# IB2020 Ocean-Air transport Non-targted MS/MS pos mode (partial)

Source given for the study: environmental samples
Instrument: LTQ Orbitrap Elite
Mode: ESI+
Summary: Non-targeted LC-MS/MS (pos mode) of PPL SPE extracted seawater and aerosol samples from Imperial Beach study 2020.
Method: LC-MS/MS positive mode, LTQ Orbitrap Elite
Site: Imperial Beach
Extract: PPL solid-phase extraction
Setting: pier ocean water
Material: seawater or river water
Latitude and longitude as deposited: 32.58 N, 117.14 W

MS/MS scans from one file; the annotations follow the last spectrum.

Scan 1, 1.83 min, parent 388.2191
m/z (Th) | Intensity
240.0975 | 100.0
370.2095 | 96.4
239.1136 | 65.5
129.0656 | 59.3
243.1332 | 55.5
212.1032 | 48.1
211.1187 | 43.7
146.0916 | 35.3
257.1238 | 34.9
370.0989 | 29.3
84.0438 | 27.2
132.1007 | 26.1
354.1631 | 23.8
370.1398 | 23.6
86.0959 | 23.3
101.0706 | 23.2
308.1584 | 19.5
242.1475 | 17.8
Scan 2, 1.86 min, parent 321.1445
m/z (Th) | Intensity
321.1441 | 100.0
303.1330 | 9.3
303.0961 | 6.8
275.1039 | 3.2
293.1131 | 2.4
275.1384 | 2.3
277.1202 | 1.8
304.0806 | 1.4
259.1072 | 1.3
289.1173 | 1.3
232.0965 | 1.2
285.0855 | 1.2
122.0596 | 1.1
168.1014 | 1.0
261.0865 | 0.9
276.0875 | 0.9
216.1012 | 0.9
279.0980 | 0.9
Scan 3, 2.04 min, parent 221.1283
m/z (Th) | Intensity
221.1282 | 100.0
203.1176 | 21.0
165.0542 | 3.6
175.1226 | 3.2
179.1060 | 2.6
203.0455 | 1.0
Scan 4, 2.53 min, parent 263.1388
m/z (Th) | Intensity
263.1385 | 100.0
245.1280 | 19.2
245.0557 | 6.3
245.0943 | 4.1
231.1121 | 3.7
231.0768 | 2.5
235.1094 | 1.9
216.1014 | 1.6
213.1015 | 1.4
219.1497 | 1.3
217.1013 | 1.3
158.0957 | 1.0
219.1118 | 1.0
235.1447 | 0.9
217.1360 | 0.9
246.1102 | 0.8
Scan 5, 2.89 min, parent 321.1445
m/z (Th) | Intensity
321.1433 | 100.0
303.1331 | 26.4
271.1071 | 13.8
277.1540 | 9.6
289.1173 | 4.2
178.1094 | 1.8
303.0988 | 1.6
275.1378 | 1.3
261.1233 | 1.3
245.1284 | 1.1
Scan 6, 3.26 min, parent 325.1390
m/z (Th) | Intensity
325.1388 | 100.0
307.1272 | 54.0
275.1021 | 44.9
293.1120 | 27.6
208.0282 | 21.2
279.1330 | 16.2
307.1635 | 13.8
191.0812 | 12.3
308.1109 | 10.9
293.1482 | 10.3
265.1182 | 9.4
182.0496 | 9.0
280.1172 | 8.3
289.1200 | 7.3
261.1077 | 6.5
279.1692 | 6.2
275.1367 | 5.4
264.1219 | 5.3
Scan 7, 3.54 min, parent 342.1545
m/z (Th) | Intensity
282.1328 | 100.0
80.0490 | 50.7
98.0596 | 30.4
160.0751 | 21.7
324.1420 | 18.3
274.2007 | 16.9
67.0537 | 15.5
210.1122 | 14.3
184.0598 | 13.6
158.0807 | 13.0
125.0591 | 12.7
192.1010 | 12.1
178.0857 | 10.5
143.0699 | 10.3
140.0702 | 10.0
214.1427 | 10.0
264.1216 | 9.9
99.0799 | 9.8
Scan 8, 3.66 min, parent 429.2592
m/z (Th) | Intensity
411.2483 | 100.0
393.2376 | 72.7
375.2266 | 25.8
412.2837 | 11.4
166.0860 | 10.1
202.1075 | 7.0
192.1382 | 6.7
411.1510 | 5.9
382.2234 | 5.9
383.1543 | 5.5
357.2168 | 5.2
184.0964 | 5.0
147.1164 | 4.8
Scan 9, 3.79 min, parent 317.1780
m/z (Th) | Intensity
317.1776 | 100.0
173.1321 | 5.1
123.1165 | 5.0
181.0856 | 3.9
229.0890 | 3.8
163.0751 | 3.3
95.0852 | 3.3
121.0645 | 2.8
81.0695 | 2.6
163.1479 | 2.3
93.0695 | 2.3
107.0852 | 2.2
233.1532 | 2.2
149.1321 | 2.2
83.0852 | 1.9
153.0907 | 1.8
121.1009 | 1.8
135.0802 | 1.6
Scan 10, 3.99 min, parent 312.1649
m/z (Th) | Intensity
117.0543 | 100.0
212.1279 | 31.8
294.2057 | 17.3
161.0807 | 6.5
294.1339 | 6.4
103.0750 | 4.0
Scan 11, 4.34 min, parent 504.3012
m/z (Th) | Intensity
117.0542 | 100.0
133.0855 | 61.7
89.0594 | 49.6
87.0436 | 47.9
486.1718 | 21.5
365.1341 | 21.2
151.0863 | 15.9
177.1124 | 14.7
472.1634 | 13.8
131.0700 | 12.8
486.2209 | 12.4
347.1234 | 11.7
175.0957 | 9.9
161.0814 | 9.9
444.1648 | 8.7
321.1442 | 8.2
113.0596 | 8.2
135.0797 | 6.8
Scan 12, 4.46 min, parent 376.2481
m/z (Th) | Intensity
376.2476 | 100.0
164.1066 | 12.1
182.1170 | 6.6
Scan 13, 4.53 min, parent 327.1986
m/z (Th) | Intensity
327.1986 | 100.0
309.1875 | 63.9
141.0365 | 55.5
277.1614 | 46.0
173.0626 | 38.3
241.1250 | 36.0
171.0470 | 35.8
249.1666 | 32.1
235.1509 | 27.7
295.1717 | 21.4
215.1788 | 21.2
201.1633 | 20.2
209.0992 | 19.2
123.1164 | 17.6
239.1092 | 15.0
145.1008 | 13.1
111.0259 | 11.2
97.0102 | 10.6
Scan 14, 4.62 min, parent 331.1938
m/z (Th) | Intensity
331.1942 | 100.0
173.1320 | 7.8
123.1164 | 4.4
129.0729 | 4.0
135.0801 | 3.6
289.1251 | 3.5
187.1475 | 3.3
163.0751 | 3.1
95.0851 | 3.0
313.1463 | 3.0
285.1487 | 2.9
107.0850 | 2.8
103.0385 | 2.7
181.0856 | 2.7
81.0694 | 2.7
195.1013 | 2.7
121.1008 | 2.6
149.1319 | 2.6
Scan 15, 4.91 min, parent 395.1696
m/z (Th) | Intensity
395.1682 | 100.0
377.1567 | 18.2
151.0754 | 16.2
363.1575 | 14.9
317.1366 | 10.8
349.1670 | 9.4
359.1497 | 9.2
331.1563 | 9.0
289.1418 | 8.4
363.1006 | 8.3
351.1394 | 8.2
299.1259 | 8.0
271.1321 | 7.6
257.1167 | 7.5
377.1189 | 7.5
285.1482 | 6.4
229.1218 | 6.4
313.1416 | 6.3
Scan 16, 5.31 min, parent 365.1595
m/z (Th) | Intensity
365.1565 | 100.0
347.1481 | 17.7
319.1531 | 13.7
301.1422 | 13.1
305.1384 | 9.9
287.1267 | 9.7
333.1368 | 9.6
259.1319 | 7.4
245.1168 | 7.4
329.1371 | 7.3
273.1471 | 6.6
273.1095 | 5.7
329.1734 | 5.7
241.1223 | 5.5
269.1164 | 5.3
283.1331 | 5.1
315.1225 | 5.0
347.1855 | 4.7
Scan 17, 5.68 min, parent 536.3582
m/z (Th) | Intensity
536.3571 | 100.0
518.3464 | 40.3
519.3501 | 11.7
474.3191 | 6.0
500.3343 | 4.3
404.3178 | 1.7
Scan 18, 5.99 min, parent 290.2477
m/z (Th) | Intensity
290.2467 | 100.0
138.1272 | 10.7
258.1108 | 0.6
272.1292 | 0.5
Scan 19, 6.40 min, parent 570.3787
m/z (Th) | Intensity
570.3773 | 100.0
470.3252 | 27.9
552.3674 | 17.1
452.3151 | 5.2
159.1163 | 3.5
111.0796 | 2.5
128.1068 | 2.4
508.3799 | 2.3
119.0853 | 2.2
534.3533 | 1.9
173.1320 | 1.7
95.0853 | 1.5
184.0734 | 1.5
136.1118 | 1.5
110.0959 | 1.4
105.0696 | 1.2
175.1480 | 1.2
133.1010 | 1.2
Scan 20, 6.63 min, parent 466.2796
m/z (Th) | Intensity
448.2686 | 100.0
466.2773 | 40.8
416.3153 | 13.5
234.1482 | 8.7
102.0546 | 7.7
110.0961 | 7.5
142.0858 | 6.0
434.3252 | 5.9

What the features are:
1 (388.2191): Ion C16H30N5O6+, likely [M+H]+ of C16H29N5O6; structure open.
Peak assignments: m/z 308.1584 C15H22N3O4+; m/z 257.1238 C10H17N4O4+; m/z 243.1332 C11H19N2O4+; m/z 240.0975 C10H14N3O4+; m/z 239.1136 C10H15N4O3+; m/z 212.1032 C11H16O4+•; m/z 211.1187 C9H15N4O2+; m/z 146.0916 C5H12N3O2+; m/z 132.1007 C6H14NO2+; m/z 129.0656 C5H9N2O2+; m/z 101.0706 C4H9N2O+; m/z 86.0959 C5H12N+; m/z 84.0438 C4H6NO+
Ranked candidates for C16H29N5O6 [M+H]+: Gln-Gln-Leu, CC(C)CC(NC(=O)C(CCC(N)=O)NC(=O)C(N)CCC(N)=O)C(=O)O (0.28); Gln-Gln-Ile, CCC(C)C(NC(=O)C(CCC(N)=O)NC(=O)C(N)CCC(N)=O)C(=O)O (0.15); not listed (0.57)
2 (321.1445): The ion is C16H21N2O5+.
Peak assignments: m/z 321.1441 C16H21N2O5+ (precursor); m/z 303.1330 C16H19N2O4+; m/z 289.1173 C15H17N2O4+; m/z 275.1384 C15H19N2O3+; m/z 261.0865 C13H13N2O4+; m/z 259.1072 C14H15N2O3+; m/z 232.0965 C13H14NO3+; m/z 216.1012 C13H14NO2+; m/z 168.1014 C9H14NO2+; m/z 122.0596 C7H8NO+
3 (221.1283): Ion C12H17N2O2+, likely [M+H]+ of C12H16N2O2; structure open.
Peak assignments: m/z 221.1282 C12H17N2O2+ (precursor); m/z 203.1176 C12H15N2O+; m/z 179.1060 C11H15O2+; m/z 175.1226 C11H15N2+
Ranked candidates for C12H16N2O2 [M+H]+: 4-(5,6,7,8-tetrahydro-1,8-naphthyridin-2-yl)butanoic acid, O=C(O)CCCc1ccc2c(n1)NCCC2 (0.16); not listed (0.84)
4 (263.1388): The ion is C14H19N2O3+. (p = 0.96).
Peak assignments: m/z 263.1385 C14H19N2O3+ (precursor); m/z 245.1280 C14H17N2O2+; m/z 231.1121 C13H15N2O2+; m/z 219.1118 C12H15N2O2+; m/z 216.1014 C13H14NO2+; m/z 213.1015 C13H13N2O+; m/z 158.0957 C11H12N+
5 (321.1445): The ion is C16H21N2O5+. (p = 1.00).
Peak assignments: m/z 321.1433 C16H21N2O5+ (precursor); m/z 303.1331 C16H19N2O4+; m/z 289.1173 C15H17N2O4+; m/z 277.1540 C15H21N2O3+; m/z 275.1378 C15H19N2O3+; m/z 271.1071 C15H15N2O3+
6 (325.1390): Ion C15H21N2O6+, likely [M+H]+ of C15H20N2O6; structure open. (p = 0.86).
Peak assignments: m/z 325.1388 C15H21N2O6+ (precursor); m/z 308.1109 C15H18NO6+; m/z 307.1272 C15H19N2O5+; m/z 293.1120 C14H17N2O5+; m/z 280.1172 C14H18NO5+; m/z 279.1330 C14H19N2O4+; m/z 275.1021 C14H15N2O4+; m/z 264.1219 C14H18NO4+; m/z 261.1077 C10H17N2O6+; m/z 191.0812 C10H11N2O2+
7 (342.1545): The ion is C16H24NO7+.
Peak assignments: m/z 324.1420 C16H22NO6+; m/z 282.1328 C14H20NO5+; m/z 264.1216 C14H18NO4+; m/z 214.1427 C11H20NO3+; m/z 210.1122 C11H16NO3+; m/z 192.1010 C11H14NO2+; m/z 184.0598 C8H10NO4+; m/z 178.0857 C10H12NO2+; m/z 160.0751 C10H10NO+; m/z 158.0807 C7H12NO3+; m/z 143.0699 C7H11O3+; m/z 140.0702 C7H10NO2+; m/z 125.0591 C7H9O2+; m/z 99.0799 C6H11O+; m/z 98.0596 C5H8NO+; m/z 80.0490 C5H6N+; m/z 67.0537 C5H7+
8 (429.2592): Ion C21H37N2O7+, likely [M+H]+ of C21H36N2O7; structure open.
Peak assignments: m/z 411.2483 C21H35N2O6+; m/z 393.2376 C21H33N2O5+; m/z 375.2266 C21H31N2O4+; m/z 357.2168 C21H29N2O3+; m/z 202.1075 C9H16NO4+; m/z 192.1382 C12H18NO+; m/z 184.0964 C9H14NO3+; m/z 166.0860 C9H12NO2+; m/z 147.1164 C11H15+
9 (317.1780): Tentative composition C16H29O4S+. Another ion of the same compound would help confirm this. (p = 0.74).
Peak assignments: m/z 317.1776 C16H29O4S+ (precursor); m/z 233.1532 C15H21O2+; m/z 229.0890 C11H17O3S+; m/z 181.0856 C10H13O3+; m/z 173.1321 C13H17+; m/z 163.1479 C12H19+; m/z 163.0751 C10H11O2+; m/z 153.0907 C9H13O2+; m/z 149.1321 C11H17+; m/z 135.0802 C9H11O+; m/z 123.1165 C9H15+; m/z 121.1009 C9H13+; m/z 121.0645 C8H9O+; m/z 107.0852 C8H11+; m/z 95.0852 C7H11+; m/z 93.0695 C7H9+; m/z 83.0852 C6H11+; m/z 81.0695 C6H9+
10 (312.1649): The ion is C12H26NO8+. Likely class: Carboxylic acids and derivatives.
Peak assignments: m/z 212.1279 C11H18NO3+; m/z 161.0807 C7H13O4+; m/z 117.0543 C5H9O3+; m/z 103.0750 C5H11O2+
11 (504.3012): Ion C21H46NO12+, likely [M+NH4]+ of C21H42O12; structure open. Likely class: Carboxylic acids and derivatives.
Peak assignments: m/z 177.1124 C8H17O4+; m/z 175.0957 C8H15O4+; m/z 135.0797 C9H11O+; m/z 133.0855 C6H13O3+; m/z 131.0700 C6H11O3+; m/z 117.0542 C5H9O3+; m/z 113.0596 C6H9O2+; m/z 89.0594 C4H9O2+; m/z 87.0436 C4H7O2+
Ranked candidates for C21H42O12 [M+NH4]+: COC(=O)COCCOCCOCCOCCOCCOCCOCCOCCOCCO (0.31); O=C(O)CCOCCOCCOCCOCCOCCOCCOCCOCCOCCO (0.18); not listed (0.51)
12 (376.2481): The ion is C22H34NO4+.
Peak assignments: m/z 376.2476 C22H34NO4+ (precursor); m/z 182.1170 C10H16NO2+; m/z 164.1066 C10H14NO+
13 (327.1986): The ion is C18H31O3S+.
Peak assignments: m/z 327.1986 C18H31O3S+ (precursor); m/z 309.1875 C18H29O2S+; m/z 295.1717 C17H27O2S+; m/z 277.1614 C17H25OS+; m/z 249.1666 C16H25S+; m/z 241.1250 C13H21O2S+; m/z 239.1092 C13H19O2S+; m/z 235.1509 C15H23S+; m/z 215.1788 C16H23+; m/z 209.0992 C12H17OS+; m/z 201.1633 C15H21+; m/z 173.0626 C8H13O2S+; m/z 171.0470 C8H11O2S+; m/z 145.1008 C11H13+; m/z 141.0365 C7H9OS+; m/z 123.1164 C9H15+; m/z 111.0259 C6H7S+; m/z 97.0102 C5H5S+
14 (331.1938): Formula C17H30O4S ([M+H]+), rings plus double bonds: 3. No structure assigned.
Peak assignments: m/z 331.1942 C17H31O4S+ (precursor); m/z 195.1013 C11H15O3+; m/z 187.1475 C14H19+; m/z 181.0856 C10H13O3+; m/z 173.1320 C13H17+; m/z 163.0751 C10H11O2+; m/z 149.1319 C11H17+; m/z 135.0801 C9H11O+; m/z 129.0729 C7H13S+; m/z 123.1164 C9H15+; m/z 121.1008 C9H13+; m/z 107.0850 C8H11+; m/z 103.0385 C4H7O3+; m/z 95.0851 C7H11+; m/z 81.0694 C6H9+
15 (395.1696): Ion C20H27O8+, likely [M+H]+ of C20H26O8; structure open. (p = 0.90).
Peak assignments: m/z 395.1682 C20H27O8+ (precursor); m/z 377.1567 C20H25O7+; m/z 317.1366 C18H21O5+; m/z 313.1416 C19H21O4+; m/z 299.1259 C18H19O4+; m/z 289.1418 C17H21O4+; m/z 285.1482 C18H21O3+; m/z 271.1321 C17H19O3+; m/z 257.1167 C16H17O3+; m/z 229.1218 C15H17O2+; m/z 151.0754 C9H11O2+
16 (365.1595): Ion C19H25O7+, likely [M+H]+ of C19H24O7; structure open.
Peak assignments: m/z 365.1565 C19H25O7+ (precursor); m/z 347.1481 C19H23O6+; m/z 329.1371 C19H21O5+; m/z 319.1531 C18H23O5+; m/z 301.1422 C18H21O4+; m/z 287.1267 C17H19O4+; m/z 273.1471 C17H21O3+; m/z 269.1164 C17H17O3+; m/z 259.1319 C16H19O3+; m/z 245.1168 C15H17O3+
17 (536.3582): Tentative composition C30H50NO7+.
Peak assignments: m/z 536.3571 C30H50NO7+ (precursor); m/z 518.3464 C30H48NO6+; m/z 500.3343 C30H46NO5+; m/z 474.3191 C28H44NO5+
18 (290.2477): The ion is C19H32NO+.
Peak assignments: m/z 290.2467 C19H32NO+ (precursor); m/z 138.1272 C9H16N+
19 (570.3787): The ion is C34H52NO6+. (p = 0.93).
Peak assignments: m/z 570.3773 C34H52NO6+ (precursor); m/z 552.3674 C34H50NO5+; m/z 470.3252 C29H44NO4+; m/z 452.3151 C29H42NO3+; m/z 175.1480 C13H19+; m/z 173.1320 C13H17+; m/z 159.1163 C12H15+; m/z 136.1118 C9H14N+; m/z 133.1010 C10H13+; m/z 128.1068 C7H14NO+; m/z 119.0853 C9H11+; m/z 111.0796 C7H11O+; m/z 110.0959 C7H12N+; m/z 105.0696 C8H9+; m/z 95.0853 C7H11+
20 (466.2796): Tentative composition C25H40NO7+.
Peak assignments: m/z 466.2773 C25H40NO7+ (precursor); m/z 448.2686 C25H38NO6+; m/z 234.1482 C14H20NO2+; m/z 142.0858 C7H12NO2+; m/z 110.0961 C7H12N+; m/z 102.0546 C4H8NO2+
